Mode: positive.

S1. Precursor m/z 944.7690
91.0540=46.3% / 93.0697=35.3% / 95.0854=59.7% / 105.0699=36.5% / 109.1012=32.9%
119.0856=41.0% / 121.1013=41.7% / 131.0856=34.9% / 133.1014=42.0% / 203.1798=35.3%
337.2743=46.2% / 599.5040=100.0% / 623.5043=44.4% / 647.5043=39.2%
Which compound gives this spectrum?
triacylglycerol; TG 58:10; C61H98O6; [M+NH4]+. Only the total of carbons and double bonds is known. Observed at 1589 s.
Annotated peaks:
  m/z 91.0540 C7H7+
  m/z 93.0697 C7H9+
  m/z 95.0854 C7H11+
  m/z 105.0699 C8H9+
  m/z 109.1012 C8H13+
  m/z 119.0856 C9H11+
  m/z 121.1013 C9H13+
  m/z 131.0856 C10H11+
  m/z 133.1014 C10H13+
  m/z 203.1798 C15H23+
  m/z 337.2743 C21H37O3+
  m/z 599.5040 C39H67O4+
  m/z 623.5043 C41H67O4+
  m/z 647.5043 C43H67O4+

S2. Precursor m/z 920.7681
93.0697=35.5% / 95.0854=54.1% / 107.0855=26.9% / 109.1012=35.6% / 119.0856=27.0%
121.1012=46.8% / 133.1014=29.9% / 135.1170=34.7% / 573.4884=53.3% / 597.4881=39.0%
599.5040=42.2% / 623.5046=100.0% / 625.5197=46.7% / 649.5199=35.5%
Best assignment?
[M+NH4]+ of TG 56:8, C59H98O6 (rule-based lipid annotation). Observed at 1590 s.
Annotated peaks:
  m/z 93.0697 C7H9+
  m/z 95.0854 C7H11+
  m/z 107.0855 C8H11+
  m/z 109.1012 C8H13+
  m/z 119.0856 C9H11+
  m/z 121.1012 C9H13+
  m/z 133.1014 C10H13+
  m/z 135.1170 C10H15+
  m/z 573.4884 C37H65O4+
  m/z 597.4881 C39H65O4+
  m/z 599.5040 C39H67O4+
  m/z 623.5046 C41H67O4+
  m/z 625.5197 C41H69O4+
  m/z 649.5199 C43H69O4+

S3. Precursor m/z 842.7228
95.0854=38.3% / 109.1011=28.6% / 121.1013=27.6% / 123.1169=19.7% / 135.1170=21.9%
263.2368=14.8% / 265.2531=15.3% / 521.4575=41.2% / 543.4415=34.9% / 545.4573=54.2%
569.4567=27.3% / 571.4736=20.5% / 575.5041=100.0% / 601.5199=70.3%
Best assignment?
[M+NH4]+ of TG 50:5, C53H92O6 (rule-based lipid annotation). Observed at 1591 s.
Annotated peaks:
  m/z 95.0854 C7H11+
  m/z 109.1011 C8H13+
  m/z 121.1013 C9H13+
  m/z 123.1169 C9H15+
  m/z 135.1170 C10H15+
  m/z 263.2368 C18H31O+
  m/z 265.2531 C18H33O+
  m/z 521.4575 C33H61O4+
  m/z 543.4415 C35H59O4+
  m/z 545.4573 C35H61O4+
  m/z 569.4567 C37H61O4+
  m/z 571.4736 C37H63O4+
  m/z 575.5041 C37H67O4+
  m/z 601.5199 C39H69O4+

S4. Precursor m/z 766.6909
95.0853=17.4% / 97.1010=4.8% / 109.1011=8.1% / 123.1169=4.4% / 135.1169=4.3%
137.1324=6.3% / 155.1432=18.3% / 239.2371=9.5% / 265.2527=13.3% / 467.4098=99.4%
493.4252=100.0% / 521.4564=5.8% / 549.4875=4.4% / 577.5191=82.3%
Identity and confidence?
triacylglycerol; TG 44:1; C47H88O6; [M+NH4]+. Observed at 1592 s.
Annotated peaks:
  m/z 95.0853 C7H11+
  m/z 97.1010 C7H13+
  m/z 109.1011 C8H13+
  m/z 123.1169 C9H15+
  m/z 135.1169 C10H15+
  m/z 137.1324 C10H17+
  m/z 155.1432 C10H19O+
  m/z 239.2371 C16H31O+
  m/z 265.2527 C18H33O+
  m/z 467.4098 C29H55O4+
  m/z 493.4252 C31H57O4+
  m/z 521.4564 C33H61O4+
  m/z 549.4875 C35H65O4+
  m/z 577.5191 C37H69O4+

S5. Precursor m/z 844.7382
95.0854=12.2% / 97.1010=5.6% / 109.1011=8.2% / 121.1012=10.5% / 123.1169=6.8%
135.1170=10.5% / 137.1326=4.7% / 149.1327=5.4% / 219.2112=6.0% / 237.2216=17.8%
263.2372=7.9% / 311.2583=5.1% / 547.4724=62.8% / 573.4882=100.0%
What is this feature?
Lipid: TG 50:4 (C53H94O6, [M+NH4]+). Observed at 1594 s.
Annotated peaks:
  m/z 95.0854 C7H11+
  m/z 97.1010 C7H13+
  m/z 109.1011 C8H13+
  m/z 121.1012 C9H13+
  m/z 123.1169 C9H15+
  m/z 135.1170 C10H15+
  m/z 137.1326 C10H17+
  m/z 149.1327 C11H17+
  m/z 219.2112 C16H27+
  m/z 237.2216 C16H29O+
  m/z 263.2372 C18H31O+
  m/z 311.2583 C19H35O3+
  m/z 547.4724 C35H63O4+
  m/z 573.4882 C37H65O4+

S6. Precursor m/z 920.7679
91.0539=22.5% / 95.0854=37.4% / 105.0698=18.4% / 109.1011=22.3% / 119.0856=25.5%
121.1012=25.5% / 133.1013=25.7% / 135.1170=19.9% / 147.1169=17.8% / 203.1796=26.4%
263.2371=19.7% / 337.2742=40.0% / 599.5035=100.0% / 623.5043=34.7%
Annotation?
Level 3: TG 56:8 | C59H98O6 | [M+NH4]+. Observed at 1599 s.
Annotated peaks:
  m/z 91.0539 C7H7+
  m/z 95.0854 C7H11+
  m/z 105.0698 C8H9+
  m/z 109.1011 C8H13+
  m/z 119.0856 C9H11+
  m/z 121.1012 C9H13+
  m/z 133.1013 C10H13+
  m/z 135.1170 C10H15+
  m/z 147.1169 C11H15+
  m/z 203.1796 C15H23+
  m/z 263.2371 C18H31O+
  m/z 337.2742 C21H37O3+
  m/z 599.5035 C39H67O4+
  m/z 623.5043 C41H67O4+

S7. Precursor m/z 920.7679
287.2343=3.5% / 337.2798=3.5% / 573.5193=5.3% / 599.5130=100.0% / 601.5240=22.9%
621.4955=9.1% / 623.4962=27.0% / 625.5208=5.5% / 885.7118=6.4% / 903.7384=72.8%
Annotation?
The ion is C59H102NO6+. Likely class: Glycerolipids. Observed at 1599 s.
Annotated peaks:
  m/z 601.5240 C42H67NO+•
  m/z 625.5208 C41H69O4+

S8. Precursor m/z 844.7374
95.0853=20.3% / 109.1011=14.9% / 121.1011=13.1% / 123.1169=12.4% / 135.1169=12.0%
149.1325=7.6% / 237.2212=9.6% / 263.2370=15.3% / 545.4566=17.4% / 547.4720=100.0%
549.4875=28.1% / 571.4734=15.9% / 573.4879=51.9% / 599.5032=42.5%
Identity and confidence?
Lipid: TG 50:4 (C53H94O6, [M+NH4]+). Observed at 1603 s.
Annotated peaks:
  m/z 95.0853 C7H11+
  m/z 109.1011 C8H13+
  m/z 121.1011 C9H13+
  m/z 123.1169 C9H15+
  m/z 135.1169 C10H15+
  m/z 149.1325 C11H17+
  m/z 237.2212 C16H29O+
  m/z 263.2370 C18H31O+
  m/z 545.4566 C35H61O4+
  m/z 547.4720 C35H63O4+
  m/z 549.4875 C35H65O4+
  m/z 571.4734 C37H63O4+
  m/z 573.4879 C37H65O4+
  m/z 599.5032 C39H67O4+

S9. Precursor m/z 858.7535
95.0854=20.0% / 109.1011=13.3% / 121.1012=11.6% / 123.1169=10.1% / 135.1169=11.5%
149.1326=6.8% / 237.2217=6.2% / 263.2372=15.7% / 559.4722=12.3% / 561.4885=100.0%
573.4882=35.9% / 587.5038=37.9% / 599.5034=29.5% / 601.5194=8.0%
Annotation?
[M+NH4]+ of TG 51:4, C54H96O6 (rule-based lipid annotation). Observed at 1614 s.
Annotated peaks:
  m/z 95.0854 C7H11+
  m/z 109.1011 C8H13+
  m/z 121.1012 C9H13+
  m/z 123.1169 C9H15+
  m/z 135.1169 C10H15+
  m/z 149.1326 C11H17+
  m/z 237.2217 C16H29O+
  m/z 263.2372 C18H31O+
  m/z 559.4722 C36H63O4+
  m/z 561.4885 C36H65O4+
  m/z 573.4882 C37H65O4+
  m/z 587.5038 C38H67O4+
  m/z 599.5034 C39H67O4+
  m/z 601.5194 C39H69O4+

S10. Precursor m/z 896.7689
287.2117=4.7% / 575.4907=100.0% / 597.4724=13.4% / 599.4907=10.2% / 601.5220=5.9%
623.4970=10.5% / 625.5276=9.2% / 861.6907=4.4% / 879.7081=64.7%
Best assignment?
The ion is C57H102NO6+. Observed at 1621 s.
Annotated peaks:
  m/z 575.4907 C36H65NO4+•
  m/z 599.4907 C38H65NO4+•

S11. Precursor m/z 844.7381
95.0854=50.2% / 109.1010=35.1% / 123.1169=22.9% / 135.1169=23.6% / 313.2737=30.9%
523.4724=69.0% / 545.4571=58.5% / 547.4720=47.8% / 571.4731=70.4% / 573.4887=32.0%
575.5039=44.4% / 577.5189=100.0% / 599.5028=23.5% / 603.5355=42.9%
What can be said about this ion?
[M+NH4]+ of TG 50:4, C53H94O6 (rule-based lipid annotation). Only the total of carbons and double bonds is known. Observed at 1622 s.
Annotated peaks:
  m/z 95.0854 C7H11+
  m/z 109.1010 C8H13+
  m/z 123.1169 C9H15+
  m/z 135.1169 C10H15+
  m/z 313.2737 C19H37O3+
  m/z 523.4724 C33H63O4+
  m/z 545.4571 C35H61O4+
  m/z 547.4720 C35H63O4+
  m/z 571.4731 C37H63O4+
  m/z 573.4887 C37H65O4+
  m/z 575.5039 C37H67O4+
  m/z 577.5189 C37H69O4+
  m/z 599.5028 C39H67O4+
  m/z 603.5355 C39H71O4+

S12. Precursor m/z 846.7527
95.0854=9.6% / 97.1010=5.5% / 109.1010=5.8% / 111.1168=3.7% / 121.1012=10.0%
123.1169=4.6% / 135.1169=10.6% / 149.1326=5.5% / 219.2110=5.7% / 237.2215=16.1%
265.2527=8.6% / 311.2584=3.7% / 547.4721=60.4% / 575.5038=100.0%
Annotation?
Lipid: TG 50:3 (C53H96O6, [M+NH4]+). Observed at 1623 s.
Annotated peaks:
  m/z 95.0854 C7H11+
  m/z 97.1010 C7H13+
  m/z 109.1010 C8H13+
  m/z 121.1012 C9H13+
  m/z 123.1169 C9H15+
  m/z 135.1169 C10H15+
  m/z 149.1326 C11H17+
  m/z 219.2110 C16H27+
  m/z 237.2215 C16H29O+
  m/z 265.2527 C18H33O+
  m/z 547.4721 C35H63O4+
  m/z 575.5038 C37H67O4+

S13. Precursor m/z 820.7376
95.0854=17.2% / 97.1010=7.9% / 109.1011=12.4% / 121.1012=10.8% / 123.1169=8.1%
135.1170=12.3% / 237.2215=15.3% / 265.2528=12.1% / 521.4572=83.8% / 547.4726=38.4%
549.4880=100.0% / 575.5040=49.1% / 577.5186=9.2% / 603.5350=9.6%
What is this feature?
[M+NH4]+ of TG 48:2, C51H94O6 (rule-based lipid annotation). Observed at 1623 s.
Annotated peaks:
  m/z 95.0854 C7H11+
  m/z 97.1010 C7H13+
  m/z 109.1011 C8H13+
  m/z 121.1012 C9H13+
  m/z 123.1169 C9H15+
  m/z 135.1170 C10H15+
  m/z 237.2215 C16H29O+
  m/z 265.2528 C18H33O+
  m/z 521.4572 C33H61O4+
  m/z 547.4726 C35H63O4+
  m/z 549.4880 C35H65O4+
  m/z 575.5040 C37H67O4+
  m/z 577.5186 C37H69O4+
  m/z 603.5350 C39H71O4+

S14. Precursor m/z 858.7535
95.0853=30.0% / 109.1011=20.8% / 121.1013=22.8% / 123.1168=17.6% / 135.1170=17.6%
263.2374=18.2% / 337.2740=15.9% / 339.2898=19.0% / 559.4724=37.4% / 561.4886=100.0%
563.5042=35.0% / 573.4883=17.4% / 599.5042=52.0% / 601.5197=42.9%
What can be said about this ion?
Lipid: TG 51:4 (C54H96O6, [M+NH4]+). Observed at 1624 s.
Annotated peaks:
  m/z 95.0853 C7H11+
  m/z 109.1011 C8H13+
  m/z 121.1013 C9H13+
  m/z 123.1168 C9H15+
  m/z 135.1170 C10H15+
  m/z 263.2374 C18H31O+
  m/z 337.2740 C21H37O3+
  m/z 339.2898 C21H39O3+
  m/z 559.4724 C36H63O4+
  m/z 561.4886 C36H65O4+
  m/z 563.5042 C36H67O4+
  m/z 573.4883 C37H65O4+
  m/z 599.5042 C39H67O4+
  m/z 601.5197 C39H69O4+

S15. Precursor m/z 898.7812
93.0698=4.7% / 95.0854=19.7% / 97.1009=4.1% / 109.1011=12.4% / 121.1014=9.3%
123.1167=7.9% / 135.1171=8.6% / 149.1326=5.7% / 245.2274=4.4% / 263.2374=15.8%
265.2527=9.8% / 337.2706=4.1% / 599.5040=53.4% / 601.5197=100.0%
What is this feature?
triacylglycerol; TG 54:5; C57H100O6; [M+NH4]+. Observed at 1629 s.
Annotated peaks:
  m/z 93.0698 C7H9+
  m/z 95.0854 C7H11+
  m/z 97.1009 C7H13+
  m/z 109.1011 C8H13+
  m/z 121.1014 C9H13+
  m/z 123.1167 C9H15+
  m/z 135.1171 C10H15+
  m/z 149.1326 C11H17+
  m/z 263.2374 C18H31O+
  m/z 265.2527 C18H33O+
  m/z 599.5040 C39H67O4+
  m/z 601.5197 C39H69O4+

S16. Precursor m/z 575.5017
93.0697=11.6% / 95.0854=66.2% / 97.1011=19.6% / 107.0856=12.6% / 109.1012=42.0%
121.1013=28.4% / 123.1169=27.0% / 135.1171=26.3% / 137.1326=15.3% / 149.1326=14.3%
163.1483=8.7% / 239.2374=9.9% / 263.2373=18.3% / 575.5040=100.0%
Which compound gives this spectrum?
The ion is C37H67O4+. Likely class: Glycerolipids. Observed at 1632 s.
Annotated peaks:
  m/z 93.0697 C7H9+
  m/z 95.0854 C7H11+
  m/z 97.1011 C7H13+
  m/z 107.0856 C8H11+
  m/z 109.1012 C8H13+
  m/z 121.1013 C9H13+
  m/z 123.1169 C9H15+
  m/z 135.1171 C10H15+
  m/z 137.1326 C10H17+
  m/z 149.1326 C11H17+
  m/z 163.1483 C12H19+
  m/z 239.2374 C16H31O+
  m/z 263.2373 C18H31O+
  m/z 575.5040 C37H67O4+ (precursor)

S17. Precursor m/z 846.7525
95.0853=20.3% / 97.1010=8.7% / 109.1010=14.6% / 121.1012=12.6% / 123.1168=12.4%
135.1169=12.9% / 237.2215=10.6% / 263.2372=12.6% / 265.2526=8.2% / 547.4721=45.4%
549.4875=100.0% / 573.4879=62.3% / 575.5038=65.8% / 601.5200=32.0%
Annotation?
Level 3: TG 50:3 | C53H96O6 | [M+NH4]+. Observed at 1633 s.
Annotated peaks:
  m/z 95.0853 C7H11+
  m/z 97.1010 C7H13+
  m/z 109.1010 C8H13+
  m/z 121.1012 C9H13+
  m/z 123.1168 C9H15+
  m/z 135.1169 C10H15+
  m/z 237.2215 C16H29O+
  m/z 263.2372 C18H31O+
  m/z 265.2526 C18H33O+
  m/z 547.4721 C35H63O4+
  m/z 549.4875 C35H65O4+
  m/z 573.4879 C37H65O4+
  m/z 575.5038 C37H67O4+
  m/z 601.5200 C39H69O4+

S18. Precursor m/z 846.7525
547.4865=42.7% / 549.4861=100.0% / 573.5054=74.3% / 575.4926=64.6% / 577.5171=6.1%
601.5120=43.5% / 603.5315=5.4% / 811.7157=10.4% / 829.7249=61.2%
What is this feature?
The ion is C53H100NO6+. Likely class: Glycerolipids. Observed at 1634 s.
Annotated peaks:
  m/z 549.4861 C35H65O4+
  m/z 575.4926 C36H65NO4+•
  m/z 577.5171 C37H69O4+
  m/z 811.7157 C53H95O5+
  m/z 829.7249 C53H97O6+

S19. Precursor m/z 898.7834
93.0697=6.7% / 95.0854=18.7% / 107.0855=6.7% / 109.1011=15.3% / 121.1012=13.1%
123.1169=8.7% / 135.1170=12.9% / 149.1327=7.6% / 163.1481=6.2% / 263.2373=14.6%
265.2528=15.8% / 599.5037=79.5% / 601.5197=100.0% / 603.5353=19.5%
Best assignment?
Lipid: TG 54:5 (C57H100O6, [M+NH4]+). Observed at 1637 s.
Annotated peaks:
  m/z 93.0697 C7H9+
  m/z 95.0854 C7H11+
  m/z 107.0855 C8H11+
  m/z 109.1011 C8H13+
  m/z 121.1012 C9H13+
  m/z 123.1169 C9H15+
  m/z 135.1170 C10H15+
  m/z 149.1327 C11H17+
  m/z 163.1481 C12H19+
  m/z 263.2373 C18H31O+
  m/z 265.2528 C18H33O+
  m/z 599.5037 C39H67O4+
  m/z 601.5197 C39H69O4+
  m/z 603.5353 C39H71O4+

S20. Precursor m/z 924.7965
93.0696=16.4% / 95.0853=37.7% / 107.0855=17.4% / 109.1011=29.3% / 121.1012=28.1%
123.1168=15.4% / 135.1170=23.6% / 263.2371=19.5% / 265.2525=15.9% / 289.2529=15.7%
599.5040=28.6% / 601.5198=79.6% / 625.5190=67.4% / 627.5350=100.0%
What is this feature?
Level 3: TG 56:6 | C59H102O6 | [M+NH4]+. Observed at 1638 s.
Annotated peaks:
  m/z 93.0696 C7H9+
  m/z 95.0853 C7H11+
  m/z 107.0855 C8H11+
  m/z 109.1011 C8H13+
  m/z 121.1012 C9H13+
  m/z 123.1168 C9H15+
  m/z 135.1170 C10H15+
  m/z 263.2371 C18H31O+
  m/z 265.2525 C18H33O+
  m/z 289.2529 C20H33O+
  m/z 599.5040 C39H67O4+
  m/z 601.5198 C39H69O4+
  m/z 625.5190 C41H69O4+
  m/z 627.5350 C41H71O4+

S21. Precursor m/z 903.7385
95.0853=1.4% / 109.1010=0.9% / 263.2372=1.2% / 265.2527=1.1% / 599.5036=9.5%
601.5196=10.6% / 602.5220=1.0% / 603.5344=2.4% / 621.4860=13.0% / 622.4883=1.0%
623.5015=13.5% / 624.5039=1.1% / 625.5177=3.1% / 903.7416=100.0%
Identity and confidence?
Likely formula C57H100O6 ([M+Na]+, ion C57H100NaO6+). Likely class: Glycerolipids. Observed at 1638 s.
Annotated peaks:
  m/z 95.0853 C7H11+
  m/z 109.1010 C8H13+
  m/z 263.2372 C18H31O+
  m/z 265.2527 C18H33O+
  m/z 599.5036 C39H67O4+
  m/z 601.5196 C39H69O4+
  m/z 903.7416 C57H100NaO6+ (precursor)

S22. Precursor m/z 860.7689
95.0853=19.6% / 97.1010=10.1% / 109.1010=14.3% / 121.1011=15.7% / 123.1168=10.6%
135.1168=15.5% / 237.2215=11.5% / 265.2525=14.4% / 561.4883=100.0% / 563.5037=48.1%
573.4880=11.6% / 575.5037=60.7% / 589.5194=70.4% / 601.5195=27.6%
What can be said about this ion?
Lipid: TG 51:3 (C54H98O6, [M+NH4]+). Observed at 1640 s.
Annotated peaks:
  m/z 95.0853 C7H11+
  m/z 97.1010 C7H13+
  m/z 109.1010 C8H13+
  m/z 121.1011 C9H13+
  m/z 123.1168 C9H15+
  m/z 135.1168 C10H15+
  m/z 237.2215 C16H29O+
  m/z 265.2525 C18H33O+
  m/z 561.4883 C36H65O4+
  m/z 563.5037 C36H67O4+
  m/z 573.4880 C37H65O4+
  m/z 575.5037 C37H67O4+
  m/z 589.5194 C38H69O4+
  m/z 601.5195 C39H69O4+

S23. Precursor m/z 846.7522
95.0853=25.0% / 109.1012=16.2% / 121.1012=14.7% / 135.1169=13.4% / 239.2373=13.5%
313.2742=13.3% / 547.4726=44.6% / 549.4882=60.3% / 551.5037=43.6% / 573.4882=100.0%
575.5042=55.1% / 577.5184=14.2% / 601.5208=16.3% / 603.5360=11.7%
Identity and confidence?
Level 3: TG 50:3 | C53H96O6 | [M+NH4]+. Only the total of carbons and double bonds is known. Observed at 1642 s.
Annotated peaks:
  m/z 95.0853 C7H11+
  m/z 109.1012 C8H13+
  m/z 121.1012 C9H13+
  m/z 135.1169 C10H15+
  m/z 239.2373 C16H31O+
  m/z 313.2742 C19H37O3+
  m/z 547.4726 C35H63O4+
  m/z 549.4882 C35H65O4+
  m/z 551.5037 C35H67O4+
  m/z 573.4882 C37H65O4+
  m/z 575.5042 C37H67O4+
  m/z 577.5184 C37H69O4+
  m/z 601.5208 C39H69O4+
  m/z 603.5360 C39H71O4+

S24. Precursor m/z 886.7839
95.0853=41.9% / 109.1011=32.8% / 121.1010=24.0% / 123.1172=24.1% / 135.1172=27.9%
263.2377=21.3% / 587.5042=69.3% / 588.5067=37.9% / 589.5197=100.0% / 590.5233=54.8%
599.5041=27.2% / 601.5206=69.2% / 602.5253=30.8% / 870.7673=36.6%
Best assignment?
Lipid: TG 53:4 (C56H100O6, [M+NH4]+). Sum composition; the individual chains are not resolved. Observed at 1642 s.
Annotated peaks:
  m/z 95.0853 C7H11+
  m/z 109.1011 C8H13+
  m/z 121.1010 C9H13+
  m/z 123.1172 C9H15+
  m/z 135.1172 C10H15+
  m/z 263.2377 C18H31O+
  m/z 587.5042 C38H67O4+
  m/z 589.5197 C38H69O4+
  m/z 599.5041 C39H67O4+
  m/z 601.5206 C39H69O4+
  m/z 870.7673 C56H102O6+•

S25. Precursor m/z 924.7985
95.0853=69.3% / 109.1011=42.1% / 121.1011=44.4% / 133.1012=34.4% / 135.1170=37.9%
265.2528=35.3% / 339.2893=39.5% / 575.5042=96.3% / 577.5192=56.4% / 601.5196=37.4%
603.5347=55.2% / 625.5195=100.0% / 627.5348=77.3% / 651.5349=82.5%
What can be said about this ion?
[M+NH4]+ of TG 56:6, C59H102O6 (rule-based lipid annotation). Observed at 1646 s.
Annotated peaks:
  m/z 95.0853 C7H11+
  m/z 109.1011 C8H13+
  m/z 121.1011 C9H13+
  m/z 133.1012 C10H13+
  m/z 135.1170 C10H15+
  m/z 265.2528 C18H33O+
  m/z 339.2893 C21H39O3+
  m/z 575.5042 C37H67O4+
  m/z 577.5192 C37H69O4+
  m/z 601.5196 C39H69O4+
  m/z 603.5347 C39H71O4+
  m/z 625.5195 C41H69O4+
  m/z 627.5348 C41H71O4+
  m/z 651.5349 C43H71O4+

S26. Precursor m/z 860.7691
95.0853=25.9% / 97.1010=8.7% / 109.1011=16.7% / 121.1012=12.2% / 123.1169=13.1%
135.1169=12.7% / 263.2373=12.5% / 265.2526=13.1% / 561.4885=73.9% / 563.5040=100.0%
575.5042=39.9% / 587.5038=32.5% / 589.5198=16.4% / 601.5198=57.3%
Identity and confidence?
Lipid: TG 51:3 (C54H98O6, [M+NH4]+). Observed at 1647 s.
Annotated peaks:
  m/z 95.0853 C7H11+
  m/z 97.1010 C7H13+
  m/z 109.1011 C8H13+
  m/z 121.1012 C9H13+
  m/z 123.1169 C9H15+
  m/z 135.1169 C10H15+
  m/z 263.2373 C18H31O+
  m/z 265.2526 C18H33O+
  m/z 561.4885 C36H65O4+
  m/z 563.5040 C36H67O4+
  m/z 575.5042 C37H67O4+
  m/z 587.5038 C38H67O4+
  m/z 589.5198 C38H69O4+
  m/z 601.5198 C39H69O4+

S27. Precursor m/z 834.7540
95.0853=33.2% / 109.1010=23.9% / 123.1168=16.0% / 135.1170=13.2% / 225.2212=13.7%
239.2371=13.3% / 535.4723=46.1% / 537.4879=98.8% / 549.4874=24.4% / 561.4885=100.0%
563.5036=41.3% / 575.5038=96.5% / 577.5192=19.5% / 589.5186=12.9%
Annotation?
[M+NH4]+ of TG 49:2, C52H96O6 (rule-based lipid annotation). Observed at 1648 s.
Annotated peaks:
  m/z 95.0853 C7H11+
  m/z 109.1010 C8H13+
  m/z 123.1168 C9H15+
  m/z 135.1170 C10H15+
  m/z 225.2212 C15H29O+
  m/z 239.2371 C16H31O+
  m/z 535.4723 C34H63O4+
  m/z 537.4879 C34H65O4+
  m/z 549.4874 C35H65O4+
  m/z 561.4885 C36H65O4+
  m/z 563.5036 C36H67O4+
  m/z 575.5038 C37H67O4+
  m/z 577.5192 C37H69O4+
  m/z 589.5186 C38H69O4+

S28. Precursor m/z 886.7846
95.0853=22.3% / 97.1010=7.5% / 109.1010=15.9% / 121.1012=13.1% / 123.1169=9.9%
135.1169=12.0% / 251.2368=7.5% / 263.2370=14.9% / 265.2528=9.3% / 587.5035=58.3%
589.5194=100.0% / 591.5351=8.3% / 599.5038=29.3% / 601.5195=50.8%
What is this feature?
[M+NH4]+ of TG 53:4, C56H100O6 (rule-based lipid annotation). Sum composition; the individual chains are not resolved. Observed at 1650 s.
Annotated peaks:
  m/z 95.0853 C7H11+
  m/z 97.1010 C7H13+
  m/z 109.1010 C8H13+
  m/z 121.1012 C9H13+
  m/z 123.1169 C9H15+
  m/z 135.1169 C10H15+
  m/z 251.2368 C17H31O+
  m/z 263.2370 C18H31O+
  m/z 265.2528 C18H33O+
  m/z 587.5035 C38H67O4+
  m/z 589.5194 C38H69O4+
  m/z 591.5351 C38H71O4+
  m/z 599.5038 C39H67O4+
  m/z 601.5195 C39H69O4+

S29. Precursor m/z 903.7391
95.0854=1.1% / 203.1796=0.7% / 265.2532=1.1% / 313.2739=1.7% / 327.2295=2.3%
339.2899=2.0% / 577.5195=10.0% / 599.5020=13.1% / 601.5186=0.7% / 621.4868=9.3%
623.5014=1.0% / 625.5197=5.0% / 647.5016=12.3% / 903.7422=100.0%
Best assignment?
Likely formula C57H100O6 ([M+Na]+, ion C57H100NaO6+). Likely class: Glycerolipids. Observed at 1651 s.
Annotated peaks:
  m/z 95.0854 C7H11+
  m/z 203.1796 C15H23+
  m/z 265.2532 C18H33O+
  m/z 313.2739 C19H37O3+
  m/z 327.2295 C20H32NaO2+
  m/z 339.2899 C21H39O3+
  m/z 577.5195 C37H69O4+
  m/z 625.5197 C41H69O4+
  m/z 647.5016 C41H68NaO4+
  m/z 903.7422 C57H100NaO6+ (precursor)

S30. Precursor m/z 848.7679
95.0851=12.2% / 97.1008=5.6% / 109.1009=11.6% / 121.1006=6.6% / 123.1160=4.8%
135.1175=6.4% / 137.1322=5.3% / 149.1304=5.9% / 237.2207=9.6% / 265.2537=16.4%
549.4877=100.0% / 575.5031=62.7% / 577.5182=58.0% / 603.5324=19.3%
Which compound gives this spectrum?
Lipid: TG 50:2 (C53H98O6, [M+NH4]+). Observed at 1652 s.
Annotated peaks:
  m/z 95.0851 C7H11+
  m/z 97.1008 C7H13+
  m/z 109.1009 C8H13+
  m/z 121.1006 C9H13+
  m/z 123.1160 C9H15+
  m/z 135.1175 C10H15+
  m/z 137.1322 C10H17+
  m/z 237.2207 C16H29O+
  m/z 549.4877 C35H65O4+
  m/z 575.5031 C37H67O4+
  m/z 577.5182 C37H69O4+
  m/z 603.5324 C39H71O4+

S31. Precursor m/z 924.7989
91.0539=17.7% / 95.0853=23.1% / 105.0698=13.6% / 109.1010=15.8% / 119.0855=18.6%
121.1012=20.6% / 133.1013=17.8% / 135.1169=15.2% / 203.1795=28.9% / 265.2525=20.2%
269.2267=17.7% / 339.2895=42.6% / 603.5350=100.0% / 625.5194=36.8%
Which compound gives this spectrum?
Lipid: TG 56:6 (C59H102O6, [M+NH4]+). Observed at 1654 s.
Annotated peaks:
  m/z 91.0539 C7H7+
  m/z 95.0853 C7H11+
  m/z 105.0698 C8H9+
  m/z 109.1010 C8H13+
  m/z 119.0855 C9H11+
  m/z 121.1012 C9H13+
  m/z 133.1013 C10H13+
  m/z 135.1169 C10H15+
  m/z 203.1795 C15H23+
  m/z 265.2525 C18H33O+
  m/z 269.2267 C20H29+
  m/z 339.2895 C21H39O3+
  m/z 603.5350 C39H71O4+
  m/z 625.5194 C41H69O4+

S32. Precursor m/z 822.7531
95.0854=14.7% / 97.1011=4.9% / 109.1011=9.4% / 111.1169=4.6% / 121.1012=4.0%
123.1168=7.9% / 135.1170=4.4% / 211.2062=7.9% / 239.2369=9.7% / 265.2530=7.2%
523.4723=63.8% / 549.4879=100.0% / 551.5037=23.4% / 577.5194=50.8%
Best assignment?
triacylglycerol; TG 48:1; C51H96O6; [M+NH4]+. Observed at 1656 s.
Annotated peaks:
  m/z 95.0854 C7H11+
  m/z 97.1011 C7H13+
  m/z 109.1011 C8H13+
  m/z 111.1169 C8H15+
  m/z 121.1012 C9H13+
  m/z 123.1168 C9H15+
  m/z 135.1170 C10H15+
  m/z 211.2062 C14H27O+
  m/z 239.2369 C16H31O+
  m/z 265.2530 C18H33O+
  m/z 523.4723 C33H63O4+
  m/z 549.4879 C35H65O4+
  m/z 551.5037 C35H67O4+
  m/z 577.5194 C37H69O4+

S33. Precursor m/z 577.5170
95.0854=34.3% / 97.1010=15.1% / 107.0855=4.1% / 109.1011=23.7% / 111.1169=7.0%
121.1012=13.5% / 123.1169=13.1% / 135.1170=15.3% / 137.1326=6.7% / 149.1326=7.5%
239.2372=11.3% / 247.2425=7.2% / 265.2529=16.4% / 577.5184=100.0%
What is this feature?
The ion is C37H69O4+. Likely class: Glycerolipids. Observed at 1658 s.
Annotated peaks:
  m/z 95.0854 C7H11+
  m/z 97.1010 C7H13+
  m/z 107.0855 C8H11+
  m/z 109.1011 C8H13+
  m/z 111.1169 C8H15+
  m/z 121.1012 C9H13+
  m/z 123.1169 C9H15+
  m/z 135.1170 C10H15+
  m/z 137.1326 C10H17+
  m/z 149.1326 C11H17+
  m/z 239.2372 C16H31O+
  m/z 247.2425 C18H31+
  m/z 265.2529 C18H33O+
  m/z 577.5184 C37H69O4+ (precursor)

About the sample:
Source: Homo sapiens
MS platform: LTQ Velos ETD
Sample: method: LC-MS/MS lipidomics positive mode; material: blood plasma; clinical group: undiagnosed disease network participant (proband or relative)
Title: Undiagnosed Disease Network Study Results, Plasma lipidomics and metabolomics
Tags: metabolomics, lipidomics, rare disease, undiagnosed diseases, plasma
